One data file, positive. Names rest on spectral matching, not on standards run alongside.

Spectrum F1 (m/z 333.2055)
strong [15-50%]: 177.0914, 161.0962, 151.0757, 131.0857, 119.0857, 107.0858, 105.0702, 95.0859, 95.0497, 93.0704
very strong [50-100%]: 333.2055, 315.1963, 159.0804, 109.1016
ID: Composition C20H29O4+; not identified further. Retention time: 8.8 min.
Annotated peaks: 93.0704 = C7H9+ | 95.0497 = C6H7O+ | 95.0859 = C7H11+ | 105.0702 = C8H9+ | 107.0858 = C8H11+ | 109.1016 = C8H13+ | 119.0857 = C9H11+ | 131.0857 = C10H11+ | 151.0757 = C9H11O2+ | 159.0804 = C11H11O+ | 161.0962 = C11H13O+ | 177.0914 = C11H13O2+ | 315.1963 = C20H27O3+ | 333.2055 = C20H29O4+ (precursor)

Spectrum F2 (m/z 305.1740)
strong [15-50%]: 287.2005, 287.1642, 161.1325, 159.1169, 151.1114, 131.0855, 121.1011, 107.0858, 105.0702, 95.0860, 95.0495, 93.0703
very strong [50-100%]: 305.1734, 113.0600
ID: Composition C18H25O4+; not identified further. Retention time: 8.8 min.
Annotated peaks: 93.0703 = C7H9+ | 95.0495 = C6H7O+ | 95.0860 = C7H11+ | 105.0702 = C8H9+ | 107.0858 = C8H11+ | 113.0600 = C6H9O2+ | 121.1011 = C9H13+ | 131.0855 = C10H11+ | 151.1114 = C10H15O+ | 159.1169 = C12H15+ | 161.1325 = C12H17+ | 287.1642 = C18H23O3+ | 305.1734 = C18H25O4+ (precursor)

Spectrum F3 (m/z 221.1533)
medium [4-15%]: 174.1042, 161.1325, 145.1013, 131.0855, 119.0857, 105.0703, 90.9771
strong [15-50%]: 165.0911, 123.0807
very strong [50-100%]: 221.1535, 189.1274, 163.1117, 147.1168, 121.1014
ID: Composition C14H21O2+; not identified further. Retention time: 8.9 min.
Annotated peaks: 105.0703 = C8H9+ | 119.0857 = C9H11+ | 121.1014 = C9H13+ | 123.0807 = C8H11O+ | 131.0855 = C10H11+ | 145.1013 = C11H13+ | 147.1168 = C11H15+ | 161.1325 = C12H17+ | 163.1117 = C11H15O+ | 165.0911 = C10H13O2+ | 189.1274 = C13H17O+ | 221.1535 = C14H21O2+ (precursor)

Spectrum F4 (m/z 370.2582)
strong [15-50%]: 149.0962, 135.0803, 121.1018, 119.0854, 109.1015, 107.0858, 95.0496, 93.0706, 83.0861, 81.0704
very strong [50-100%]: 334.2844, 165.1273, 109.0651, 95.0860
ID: Likely formula C20H32O5 ([M+NH4]+, ion C20H36NO5+). Retention time: 8.8 min.
Annotated peaks: 81.0704 = C6H9+ | 83.0861 = C6H11+ | 93.0706 = C7H9+ | 95.0496 = C6H7O+ | 95.0860 = C7H11+ | 107.0858 = C8H11+ | 109.0651 = C7H9O+ | 109.1015 = C8H13+ | 119.0854 = C9H11+ | 121.1018 = C9H13+ | 135.0803 = C9H11O+ | 149.0962 = C10H13O+ | 165.1273 = C11H17O+

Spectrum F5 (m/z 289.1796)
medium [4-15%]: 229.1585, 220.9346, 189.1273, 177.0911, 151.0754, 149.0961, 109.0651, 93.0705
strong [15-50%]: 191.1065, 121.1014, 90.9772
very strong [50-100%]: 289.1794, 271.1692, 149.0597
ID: Composition C18H25O3+; not identified further. Retention time: 8.9 min.
Annotated peaks: 93.0705 = C7H9+ | 109.0651 = C7H9O+ | 121.1014 = C9H13+ | 149.0597 = C9H9O2+ | 149.0961 = C10H13O+ | 151.0754 = C9H11O2+ | 177.0911 = C11H13O2+ | 189.1273 = C13H17O+ | 191.1065 = C12H15O2+ | 229.1585 = C16H21O+ | 271.1692 = C18H23O2+ | 289.1794 = C18H25O3+ (precursor)

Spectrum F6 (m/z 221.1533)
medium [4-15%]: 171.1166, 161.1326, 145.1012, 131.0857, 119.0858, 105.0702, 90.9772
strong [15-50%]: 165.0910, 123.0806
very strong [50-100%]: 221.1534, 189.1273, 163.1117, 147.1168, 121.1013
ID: Composition C14H21O2+; not identified further. Retention time: 8.8 min.
Annotated peaks: 105.0702 = C8H9+ | 119.0858 = C9H11+ | 121.1013 = C9H13+ | 123.0806 = C8H11O+ | 131.0857 = C10H11+ | 145.1012 = C11H13+ | 147.1168 = C11H15+ | 161.1326 = C12H17+ | 163.1117 = C11H15O+ | 165.0910 = C10H13O2+ | 171.1166 = C13H15+ | 189.1273 = C13H17O+ | 221.1534 = C14H21O2+ (precursor)

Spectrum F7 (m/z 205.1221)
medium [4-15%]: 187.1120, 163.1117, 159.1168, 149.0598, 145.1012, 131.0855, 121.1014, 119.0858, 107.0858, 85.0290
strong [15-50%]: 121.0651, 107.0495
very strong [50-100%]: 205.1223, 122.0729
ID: Composition C13H17O2+; not identified further. Retention time: 8.9 min.
Annotated peaks: 85.0290 = C4H5O2+ | 107.0495 = C7H7O+ | 107.0858 = C8H11+ | 119.0858 = C9H11+ | 121.0651 = C8H9O+ | 121.1014 = C9H13+ | 122.0729 = C8H10O+• | 131.0855 = C10H11+ | 145.1012 = C11H13+ | 149.0598 = C9H9O2+ | 159.1168 = C12H15+ | 163.1117 = C11H15O+ | 187.1120 = C13H15O+ | 205.1223 = C13H17O2+ (precursor)

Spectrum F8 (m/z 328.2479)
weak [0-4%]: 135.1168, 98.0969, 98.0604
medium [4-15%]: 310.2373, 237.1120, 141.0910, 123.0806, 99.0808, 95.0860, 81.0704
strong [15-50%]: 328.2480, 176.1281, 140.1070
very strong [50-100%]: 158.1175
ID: C18H33NO4, [M+H]+: CC(C)CC1NC(=O)CCCCCCCC(C)OC(=O)CC1O or an isomer (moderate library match). Retention time: 8.8 min.
Annotated peaks: 123.0806 = C8H11O+ | 135.1168 = C10H15+ | 140.1070 = C8H14NO+ | 158.1175 = C8H16NO2+ | 176.1281 = C8H18NO3+ | 310.2373 = C18H32NO3+ | 328.2480 = C18H34NO4+ (precursor)

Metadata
Source given for the study: environmental samples
Acquired on: Q Exactive
Preparation in this study: Seawater organic matter extracted (PPL solid phase extraction); LC-MS/MS on Q Exactive, positive mode, DDA versus IODA acquisition.
Material: seawater dissolved organic matter
Method: IODA acquisition, positive mode
Dataset: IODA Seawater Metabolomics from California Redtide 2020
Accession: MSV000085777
